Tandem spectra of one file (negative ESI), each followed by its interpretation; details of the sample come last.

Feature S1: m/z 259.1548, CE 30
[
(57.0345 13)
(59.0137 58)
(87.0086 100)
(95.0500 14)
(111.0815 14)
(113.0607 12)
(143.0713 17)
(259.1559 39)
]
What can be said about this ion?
Composition C13H23O5-; not identified further. (p = 1.00). RT 11.5 min.
Assigned peaks: 57.0345 C3H5O-; 59.0137 C2H3O2-; 87.0086 C3H3O3-; 95.0500 C6H7O-; 111.0815 C7H11O-; 113.0607 C6H9O2-; 143.0713 C7H11O3-; 259.1559 C13H23O5- precursor

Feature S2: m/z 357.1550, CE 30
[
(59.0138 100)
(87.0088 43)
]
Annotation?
Composition C17H25O8-; not identified further. (p = 0.97). RT 11.5 min.
Assigned peaks: 59.0138 C2H3O2-; 87.0088 C3H3O3-

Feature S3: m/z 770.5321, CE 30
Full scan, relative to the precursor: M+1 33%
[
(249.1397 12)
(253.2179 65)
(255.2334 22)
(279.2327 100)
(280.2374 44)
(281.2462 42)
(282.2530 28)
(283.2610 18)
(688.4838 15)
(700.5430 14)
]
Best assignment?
Unknown. RT 11.5 min.

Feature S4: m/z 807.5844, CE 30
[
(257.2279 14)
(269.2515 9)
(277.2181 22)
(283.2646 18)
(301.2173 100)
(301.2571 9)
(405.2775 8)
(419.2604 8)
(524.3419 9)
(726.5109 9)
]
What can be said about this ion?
Unknown. RT 11.5 min.

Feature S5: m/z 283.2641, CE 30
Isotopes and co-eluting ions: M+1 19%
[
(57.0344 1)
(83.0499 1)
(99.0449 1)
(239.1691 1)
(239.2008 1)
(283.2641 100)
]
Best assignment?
Composition C18H35O2-; not identified further. Likely class: Fatty Acyls. May be an in-source fragment. (p = 1.00). RT 11.5 min.
Assigned peaks: 57.0344 C3H5O-; 83.0499 C5H7O-; 99.0449 C5H7O2-; 239.2008 C15H27O2-; 283.2641 C18H35O2- precursor

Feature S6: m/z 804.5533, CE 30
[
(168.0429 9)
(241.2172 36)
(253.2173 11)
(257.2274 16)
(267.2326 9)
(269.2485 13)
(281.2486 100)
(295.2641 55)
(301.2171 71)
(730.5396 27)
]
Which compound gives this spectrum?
C46H79NO8P-; most likely C46H80NO8P as [M-H]-. No structure assigned. Likely class: Glycerophospholipids. (p = 0.96). RT 11.5 min.
Assigned peaks: 168.0429 C4H11NO4P-; 241.2172 C15H29O2-; 253.2173 C16H29O2-; 257.2274 C19H29-; 267.2326 C17H31O2-; 269.2485 C17H33O2-; 281.2486 C18H33O2-; 295.2641 C19H35O2-; 301.2171 C20H29O2-

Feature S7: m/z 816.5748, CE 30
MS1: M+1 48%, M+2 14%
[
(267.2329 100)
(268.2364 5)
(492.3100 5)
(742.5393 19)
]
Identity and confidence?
Fragments are those of a phosphatidylcholine. Mass fits PC 17:1_17:1, C42H80NO8P, as [M+CH3COO]-. RT 11.5 min.
Assigned peaks: 267.2329 C17H31O2-; 492.3100 C24H47NO7P-; 742.5393 C41H77NO8P-

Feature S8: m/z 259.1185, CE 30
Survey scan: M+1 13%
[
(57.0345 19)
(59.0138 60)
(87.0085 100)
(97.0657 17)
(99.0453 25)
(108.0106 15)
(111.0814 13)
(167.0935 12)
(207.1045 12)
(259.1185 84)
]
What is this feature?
Composition C12H19O6-; not identified further. (p = 1.00). RT 11.5 min.
Assigned peaks: 57.0345 C3H5O-; 59.0138 C2H3O2-; 87.0085 C3H3O3-; 97.0657 C6H9O-; 99.0453 C5H7O2-; 111.0814 C7H11O-; 259.1185 C12H19O6- precursor

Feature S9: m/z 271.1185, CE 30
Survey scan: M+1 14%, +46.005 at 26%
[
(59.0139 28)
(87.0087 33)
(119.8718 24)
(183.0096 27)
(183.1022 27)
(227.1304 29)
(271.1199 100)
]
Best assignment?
Composition C13H19O6-; not identified further. (p = 0.99). RT 11.5 min.
Assigned peaks: 59.0139 C2H3O2-; 87.0087 C3H3O3-; 183.1022 C10H15O3-; 271.1199 C13H19O6- precursor

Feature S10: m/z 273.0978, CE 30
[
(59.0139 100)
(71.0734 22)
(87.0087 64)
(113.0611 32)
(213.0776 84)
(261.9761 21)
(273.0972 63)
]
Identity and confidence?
Composition C12H17O7-; not identified further. (p = 0.99). RT 11.5 min.
Assigned peaks: 59.0139 C2H3O2-; 87.0087 C3H3O3-; 113.0611 C6H9O2-; 213.0776 C10H13O5-; 273.0972 C12H17O7- precursor

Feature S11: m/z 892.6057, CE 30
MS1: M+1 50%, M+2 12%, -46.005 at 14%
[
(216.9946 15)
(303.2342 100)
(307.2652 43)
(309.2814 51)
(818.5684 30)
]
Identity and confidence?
phosphatidylcholine; PC 20:2_20:4; C48H84NO8P; [M+CH3COO]-. RT 11.5 min.
Assigned peaks: 818.5684 C47H81NO8P-

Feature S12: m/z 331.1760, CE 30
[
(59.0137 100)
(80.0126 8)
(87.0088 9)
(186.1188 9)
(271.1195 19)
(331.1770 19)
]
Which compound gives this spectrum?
Composition C16H27O7-; not identified further. (p = 0.98). RT 11.5 min.
Assigned peaks: 59.0137 C2H3O2-; 87.0088 C3H3O3-; 271.1195 C13H19O6-; 331.1770 C16H27O7- precursor

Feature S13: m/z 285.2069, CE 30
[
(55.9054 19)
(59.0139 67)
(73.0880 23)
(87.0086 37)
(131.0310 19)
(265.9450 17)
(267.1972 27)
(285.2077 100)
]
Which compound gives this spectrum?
Composition C16H29O4-; not identified further. (p = 1.00). RT 11.5 min.
Assigned peaks: 59.0139 C2H3O2-; 87.0086 C3H3O3-; 267.1972 C16H27O3-; 285.2077 C16H29O4- precursor

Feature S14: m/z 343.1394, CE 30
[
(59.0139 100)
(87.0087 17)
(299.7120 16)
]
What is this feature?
Composition C16H23O8-; not identified further. (p = 0.91). RT 11.5 min.
Assigned peaks: 59.0139 C2H3O2-; 87.0087 C3H3O3-

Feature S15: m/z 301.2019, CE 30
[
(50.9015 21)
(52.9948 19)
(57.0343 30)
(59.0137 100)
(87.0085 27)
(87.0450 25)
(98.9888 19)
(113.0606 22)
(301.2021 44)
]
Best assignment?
Composition C16H29O5-; not identified further. (p = 0.98). RT 11.5 min.
Assigned peaks: 57.0343 C3H5O-; 59.0137 C2H3O2-; 87.0085 C3H3O3-; 87.0450 C4H7O2-; 113.0606 C6H9O2-; 301.2021 C16H29O5- precursor

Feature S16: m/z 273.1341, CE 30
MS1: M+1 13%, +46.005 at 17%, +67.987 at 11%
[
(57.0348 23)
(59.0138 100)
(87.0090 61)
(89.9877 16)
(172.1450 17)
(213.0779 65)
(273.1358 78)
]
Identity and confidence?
Composition C13H21O6-; not identified further. (p = 1.00). RT 11.5 min.
Assigned peaks: 57.0348 C3H5O-; 59.0138 C2H3O2-; 87.0090 C3H3O3-; 273.1358 C13H21O6- precursor

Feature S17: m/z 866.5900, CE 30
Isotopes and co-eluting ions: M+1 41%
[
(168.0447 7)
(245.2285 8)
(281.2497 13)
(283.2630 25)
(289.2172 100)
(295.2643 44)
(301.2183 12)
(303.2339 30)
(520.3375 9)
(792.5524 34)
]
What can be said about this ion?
Level 3: PC 19:1_19:4 | C46H82NO8P | [M+CH3COO]-. RT 11.5 min.
Assigned peaks: 168.0447 C11H6NO-; 289.2172 C19H29O2-; 295.2643 C19H35O2-; 792.5524 C45H79NO8P-

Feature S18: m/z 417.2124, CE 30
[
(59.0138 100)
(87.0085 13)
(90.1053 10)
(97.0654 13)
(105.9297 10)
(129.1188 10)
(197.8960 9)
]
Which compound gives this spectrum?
Composition C20H33O9-; not identified further. (p = 0.97). RT 11.5 min.
Assigned peaks: 59.0138 C2H3O2-; 87.0085 C3H3O3-; 97.0654 C6H9O-

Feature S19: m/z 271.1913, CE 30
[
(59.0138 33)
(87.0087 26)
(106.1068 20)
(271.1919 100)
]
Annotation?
Composition C15H27O4-; not identified further. (p = 0.91). RT 11.6 min.
Assigned peaks: 59.0138 C2H3O2-; 87.0087 C3H3O3-; 271.1919 C15H27O4- precursor

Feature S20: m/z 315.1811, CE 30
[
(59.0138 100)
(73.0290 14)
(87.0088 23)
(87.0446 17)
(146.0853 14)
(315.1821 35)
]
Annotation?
Composition C16H27O6-; not identified further. (p = 0.99). RT 11.6 min.
Assigned peaks: 59.0138 C2H3O2-; 73.0290 C3H5O2-; 87.0088 C3H3O3-; 87.0446 C4H7O2-; 315.1821 C16H27O6- precursor

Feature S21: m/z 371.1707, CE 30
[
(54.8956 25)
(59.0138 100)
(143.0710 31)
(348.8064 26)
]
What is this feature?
Composition C18H27O8-; not identified further. (p = 0.97). RT 11.6 min.
Assigned peaks: 59.0138 C2H3O2-; 143.0710 C7H11O3-

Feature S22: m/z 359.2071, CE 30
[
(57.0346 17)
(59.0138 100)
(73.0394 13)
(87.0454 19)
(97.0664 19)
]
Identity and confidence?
Composition C18H31O7-; not identified further. (p = 0.90). RT 11.6 min.
Assigned peaks: 57.0346 C3H5O-; 59.0138 C2H3O2-; 87.0454 C4H7O2-; 97.0664 C6H9O-

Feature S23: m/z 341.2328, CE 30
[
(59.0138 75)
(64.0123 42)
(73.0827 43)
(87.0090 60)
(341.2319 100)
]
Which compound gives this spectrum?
Composition C19H33O5-; not identified further. (p = 0.96). RT 11.6 min.
Assigned peaks: 59.0138 C2H3O2-; 87.0090 C3H3O3-; 341.2319 C19H33O5- precursor

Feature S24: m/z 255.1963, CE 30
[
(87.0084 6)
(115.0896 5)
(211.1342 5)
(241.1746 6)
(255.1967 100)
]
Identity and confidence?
Composition C15H27O3-; not identified further. (p = 0.90). RT 11.6 min.
Assigned peaks: 87.0084 C3H3O3-; 211.1342 C12H19O3-; 255.1967 C15H27O3- precursor

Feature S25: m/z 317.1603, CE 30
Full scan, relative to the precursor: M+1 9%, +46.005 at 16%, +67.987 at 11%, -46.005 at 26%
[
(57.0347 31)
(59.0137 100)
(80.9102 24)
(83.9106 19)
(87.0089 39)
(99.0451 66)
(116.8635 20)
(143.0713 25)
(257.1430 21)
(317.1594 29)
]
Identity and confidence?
Composition C15H25O7-; not identified further. (p = 0.92). RT 11.6 min.
Assigned peaks: 57.0347 C3H5O-; 59.0137 C2H3O2-; 87.0089 C3H3O3-; 99.0451 C5H7O2-; 143.0713 C7H11O3-; 317.1594 C15H25O7- precursor

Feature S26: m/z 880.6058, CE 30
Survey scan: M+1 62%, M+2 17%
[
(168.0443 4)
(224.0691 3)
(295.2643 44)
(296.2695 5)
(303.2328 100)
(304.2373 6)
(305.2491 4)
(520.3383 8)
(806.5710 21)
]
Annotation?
Fragments are those of a phosphatidylcholine. Mass fits PC 19:1_20:4, C47H84NO8P, as [M+CH3COO]-. RT 11.6 min.
Assigned peaks: 295.2643 C19H35O2-; 303.2328 C20H31O2-; 305.2491 C20H33O2-; 806.5710 C46H81NO8P-

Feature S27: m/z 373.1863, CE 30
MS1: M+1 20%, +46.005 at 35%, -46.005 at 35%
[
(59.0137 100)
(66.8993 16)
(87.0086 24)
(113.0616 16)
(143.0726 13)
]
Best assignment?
Composition C18H29O8-; not identified further. (p = 0.97). RT 11.6 min.
Assigned peaks: 59.0137 C2H3O2-; 87.0086 C3H3O3-; 113.0616 C6H9O2-

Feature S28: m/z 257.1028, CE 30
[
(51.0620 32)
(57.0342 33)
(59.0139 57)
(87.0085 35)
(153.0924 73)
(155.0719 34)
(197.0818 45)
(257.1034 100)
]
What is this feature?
Composition C12H17O6-; not identified further. (p = 0.99). RT 11.6 min.
Assigned peaks: 57.0342 C3H5O-; 59.0139 C2H3O2-; 87.0085 C3H3O3-; 153.0924 C9H13O2-; 155.0719 C8H11O3-; 197.0818 C10H13O4-; 257.1034 C12H17O6- precursor

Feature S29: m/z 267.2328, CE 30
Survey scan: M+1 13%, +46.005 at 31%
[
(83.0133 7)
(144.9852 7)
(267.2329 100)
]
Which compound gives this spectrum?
Composition C17H31O2-; not identified further. May be an in-source fragment. (p = 0.95). RT 11.6 min.
Assigned peaks: 83.0133 C4H3O2-; 267.2329 C17H31O2- precursor

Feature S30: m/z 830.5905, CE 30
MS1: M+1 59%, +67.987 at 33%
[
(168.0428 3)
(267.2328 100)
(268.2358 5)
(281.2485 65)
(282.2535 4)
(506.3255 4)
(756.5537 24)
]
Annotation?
phosphatidylcholine; PC 17:1_18:1; C43H82NO8P; [M+CH3COO]-. RT 11.6 min.
Assigned peaks: 267.2328 C17H31O2-; 281.2485 C18H33O2-; 506.3255 C25H49NO7P-; 756.5537 C42H79NO8P-

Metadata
Organism or sample type: Caenorhabditis elegans
Mass spectrometer: Thermo Orbitrap ID-X Tribrid
Material: whole worms (day 1 adults)
Time: day 1 adult
Method: negative mode lipidomics, C18
Medium: NGM plates with OP50, 51 mM NaCl
Genotype: wild type
Sample metadata: sample source: C.Elegans tissue
Project: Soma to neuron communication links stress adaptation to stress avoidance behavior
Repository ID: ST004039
